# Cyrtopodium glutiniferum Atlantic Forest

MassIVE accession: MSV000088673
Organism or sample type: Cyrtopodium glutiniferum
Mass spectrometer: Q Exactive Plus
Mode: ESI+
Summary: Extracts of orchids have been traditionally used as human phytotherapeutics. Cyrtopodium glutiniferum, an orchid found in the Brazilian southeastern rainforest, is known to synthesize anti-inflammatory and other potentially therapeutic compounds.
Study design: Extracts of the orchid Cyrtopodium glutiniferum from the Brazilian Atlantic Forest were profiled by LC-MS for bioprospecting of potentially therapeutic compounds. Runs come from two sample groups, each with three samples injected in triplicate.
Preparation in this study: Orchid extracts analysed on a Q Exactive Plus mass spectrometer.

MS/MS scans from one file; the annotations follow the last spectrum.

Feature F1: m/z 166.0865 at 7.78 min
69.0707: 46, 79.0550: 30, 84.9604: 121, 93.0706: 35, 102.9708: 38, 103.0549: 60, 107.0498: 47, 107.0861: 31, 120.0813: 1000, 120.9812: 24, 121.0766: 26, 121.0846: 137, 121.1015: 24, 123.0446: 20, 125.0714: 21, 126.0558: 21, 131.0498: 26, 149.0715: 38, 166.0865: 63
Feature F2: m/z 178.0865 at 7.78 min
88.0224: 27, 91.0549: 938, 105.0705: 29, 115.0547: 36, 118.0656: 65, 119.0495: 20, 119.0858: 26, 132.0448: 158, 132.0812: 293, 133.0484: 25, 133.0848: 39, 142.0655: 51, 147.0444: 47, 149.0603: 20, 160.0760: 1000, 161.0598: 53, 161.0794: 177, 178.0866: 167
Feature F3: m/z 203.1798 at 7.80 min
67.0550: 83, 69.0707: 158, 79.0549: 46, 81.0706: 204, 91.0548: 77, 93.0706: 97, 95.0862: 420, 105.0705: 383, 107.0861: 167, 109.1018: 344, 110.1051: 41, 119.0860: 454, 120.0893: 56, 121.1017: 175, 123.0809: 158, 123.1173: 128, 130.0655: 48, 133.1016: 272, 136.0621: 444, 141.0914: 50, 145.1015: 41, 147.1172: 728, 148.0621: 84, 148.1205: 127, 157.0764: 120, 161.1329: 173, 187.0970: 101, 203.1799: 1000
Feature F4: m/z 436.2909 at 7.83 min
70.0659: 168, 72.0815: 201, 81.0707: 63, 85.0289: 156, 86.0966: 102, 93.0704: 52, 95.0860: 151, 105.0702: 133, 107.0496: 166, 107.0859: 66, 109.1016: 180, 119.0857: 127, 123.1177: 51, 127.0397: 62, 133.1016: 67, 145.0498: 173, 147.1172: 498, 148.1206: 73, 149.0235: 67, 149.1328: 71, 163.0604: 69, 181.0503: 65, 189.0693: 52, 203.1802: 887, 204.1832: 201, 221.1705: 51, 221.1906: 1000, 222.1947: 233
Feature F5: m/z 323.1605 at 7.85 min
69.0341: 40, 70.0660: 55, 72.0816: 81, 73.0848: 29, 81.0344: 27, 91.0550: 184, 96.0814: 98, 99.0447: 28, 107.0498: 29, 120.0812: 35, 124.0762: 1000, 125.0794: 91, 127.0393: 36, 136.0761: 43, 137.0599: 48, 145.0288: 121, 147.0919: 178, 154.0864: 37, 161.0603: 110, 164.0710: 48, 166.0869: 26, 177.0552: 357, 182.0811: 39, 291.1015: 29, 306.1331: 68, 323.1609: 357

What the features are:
F1 (166.0865): Composition C9H12NO2+; not identified further.
Peaks: 69.0707 C5H9+; 103.0549 C8H7+; 107.0498 C7H7O+; 120.0813 C8H10N+; 166.0865 C9H12NO2+ (precursor)
F2 (178.0865): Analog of N-Methylanthranilic Acid (CNc1ccccc1C(=O)O); mass difference +26.0157, +C2H2. That gives C10H11NO2 ([M+H]+). Reads as C2H2 more (two carbons and a double bond). The link is tentative.
Peaks: 91.0549 C7H7+; 105.0705 C8H9+; 115.0547 C9H7+; 132.0448 C8H6NO+; 132.0812 C9H10N+; 142.0655 C10H8N+; 160.0760 C10H10NO+; 178.0866 C10H12NO2+ (precursor)
F3 (203.1798): Composition C15H23+; not identified further.
Peaks: 67.0550 C5H7+; 69.0707 C5H9+; 79.0549 C6H7+; 81.0706 C6H9+; 91.0548 C7H7+; 93.0706 C7H9+; 95.0862 C7H11+; 105.0705 C8H9+; 107.0861 C8H11+; 109.1018 C8H13+; 119.0860 C9H11+; 121.1017 C9H13+; 123.1173 C9H15+; 133.1016 C10H13+; 145.1015 C11H13+; 147.1172 C11H15+; 161.1329 C12H17+; 203.1799 C15H23+ (precursor)
F4 (436.2909): Composition C21H42NO8+; not identified further. Likely class: Prenol lipids.
Peaks: 81.0707 C6H9+; 85.0289 C4H5O2+; 93.0704 C7H9+; 95.0860 C7H11+; 105.0702 C8H9+; 107.0496 C7H7O+; 107.0859 C8H11+; 109.1016 C8H13+; 119.0857 C9H11+; 123.1177 C9H15+; 127.0397 C6H7O3+; 133.1016 C10H13+; 145.0498 C6H9O4+; 147.1172 C11H15+; 149.0235 C8H5O3+; 149.1328 C11H17+; 163.0604 C6H11O5+; 181.0503 C9H9O4+; 203.1802 C15H23+; 221.1906 C15H25O+
F5 (323.1605): Ion formula probably C16H23N2O5+. Estimated probability 0.77.
Peaks: 70.0660 C4H8N+; 72.0816 C4H10N+; 91.0550 C7H7+; 96.0814 C6H10N+; 124.0762 C7H10NO+; 136.0761 C8H10NO+; 137.0599 C8H9O2+; 145.0288 C9H5O2+; 147.0919 C9H11N2+; 161.0603 C10H9O2+; 164.0710 C9H10NO2+; 177.0552 C10H9O3+; 323.1609 C16H23N2O5+ (precursor)
